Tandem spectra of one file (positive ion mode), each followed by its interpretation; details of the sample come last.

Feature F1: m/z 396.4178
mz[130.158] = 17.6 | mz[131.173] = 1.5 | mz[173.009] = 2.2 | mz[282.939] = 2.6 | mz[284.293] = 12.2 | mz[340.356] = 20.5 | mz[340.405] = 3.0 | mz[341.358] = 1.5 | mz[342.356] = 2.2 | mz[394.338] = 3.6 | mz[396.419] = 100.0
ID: Ion C26H54NO+, likely [M+H]+ of C26H53NO; structure open. Class: Fatty Acyls. Estimated probability 0.94. Retention time: 592 s.
Peak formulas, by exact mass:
- 130.158 = C8H20N+
- 284.293 = C18H38NO+ (C8H16 lost)
- 340.356 = C22H46NO+ (C4H8 lost)
- 396.419 = C26H54NO+ precursor
Ranked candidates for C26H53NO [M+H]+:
- N,N-dibutyloctadecanamide, CCCCCCCCCCCCCCCCCC(=O)N(CCCC)CCCC, p=24%
- N,N-bis(2-methylpropyl)octadecanamide, CCCCCCCCCCCCCCCCCC(=O)N(CC(C)C)CC(C)C, p=21%
- N,N-di(butan-2-yl)octadecanamide, CCCCCCCCCCCCCCCCCC(=O)N(C(C)CC)C(C)CC, p=4%
- none of these, p=51%

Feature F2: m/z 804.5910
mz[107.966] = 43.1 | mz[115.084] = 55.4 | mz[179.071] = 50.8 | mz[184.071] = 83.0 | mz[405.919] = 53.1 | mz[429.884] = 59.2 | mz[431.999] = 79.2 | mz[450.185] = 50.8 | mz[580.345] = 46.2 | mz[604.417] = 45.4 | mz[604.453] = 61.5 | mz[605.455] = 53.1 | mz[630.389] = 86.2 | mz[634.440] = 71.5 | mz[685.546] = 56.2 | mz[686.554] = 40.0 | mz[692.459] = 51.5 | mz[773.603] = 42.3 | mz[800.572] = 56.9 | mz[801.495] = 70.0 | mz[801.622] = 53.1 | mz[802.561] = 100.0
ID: The ion is best explained as C47H83NO7P+. Retention time: 615 s.
Peak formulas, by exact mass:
- 179.071 = C10H11O3+
- 605.455 = C33H66O7P+ (C14H17N lost)
- 685.546 = C40H78O6P+ (C7H5NO lost)
- 686.554 = C46H72NO3+ (CH11O4P lost)
- 692.459 = C39H67NO7P+ (C8H16 lost)

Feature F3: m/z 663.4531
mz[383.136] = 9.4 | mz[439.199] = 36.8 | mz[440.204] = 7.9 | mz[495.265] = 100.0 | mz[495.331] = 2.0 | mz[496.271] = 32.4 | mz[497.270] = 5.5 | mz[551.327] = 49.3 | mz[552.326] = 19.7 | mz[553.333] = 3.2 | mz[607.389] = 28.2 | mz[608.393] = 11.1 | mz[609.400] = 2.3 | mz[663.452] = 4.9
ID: Level 2: Tris(2,4-di-tert-butylphenyl)phosphate | C42H63O4P | [M+H]+ | CC(C)(C)c1ccc(OP(=O)(Oc2ccc(C(C)(C)C)cc2C(C)(C)C)Oc2ccc(C(C)(C)C)cc2C(C)(C)C)c(C(C)(C)C)c1. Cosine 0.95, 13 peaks. Retention time: 621 s.
Peak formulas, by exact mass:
- 439.199 = C26H32O4P+
- 495.265 = C30H40O4P+ (C12H24 lost)
- 551.327 = C34H48O4P+ (C8H16 lost)
- 607.389 = C38H56O4P+ (C4H8 lost)
- 609.400 = C38H58O4P+ (C4H6 lost)
- 663.452 = C42H64O4P+ precursor

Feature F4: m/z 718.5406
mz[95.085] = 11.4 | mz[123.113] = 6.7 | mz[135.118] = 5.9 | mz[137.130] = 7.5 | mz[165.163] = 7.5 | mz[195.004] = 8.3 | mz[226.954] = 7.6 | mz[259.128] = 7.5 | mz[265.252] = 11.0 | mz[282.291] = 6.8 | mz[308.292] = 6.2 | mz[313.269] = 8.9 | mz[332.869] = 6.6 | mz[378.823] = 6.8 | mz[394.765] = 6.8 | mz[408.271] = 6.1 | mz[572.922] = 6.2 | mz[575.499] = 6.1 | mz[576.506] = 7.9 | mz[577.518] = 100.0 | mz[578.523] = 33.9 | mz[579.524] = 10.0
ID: [M+H]+ of PE 34:1, C39H76NO8P (rule-based lipid annotation). Retention time: 732 s.
Peak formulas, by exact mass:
- 95.085 = C7H11+
- 135.118 = C10H15+
- 165.163 = C12H21+
- 195.004 = C5H8O6P+
- 259.128 = C9H24O6P+
- 265.252 = C18H33O+
- 308.292 = C20H38NO+
- 575.499 = C37H67O4+ (C2H10NO4P lost)
- 576.506 = C33H71NO4P+ (C6H6O4 lost)
- 577.518 = C37H69O4+ (C2H8NO4P lost)

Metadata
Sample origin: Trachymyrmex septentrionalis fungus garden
Acquired on: maXis
Extract: DCM:MeOH 2:1
Material: fungus garden
Method: C18 UHPLC, maXis Q-TOF ESI
Dataset: 20180213 NSF FGA metadata MassIVE
Tags: Fungus-growing Ants, Trachymyrmex septentrionalis
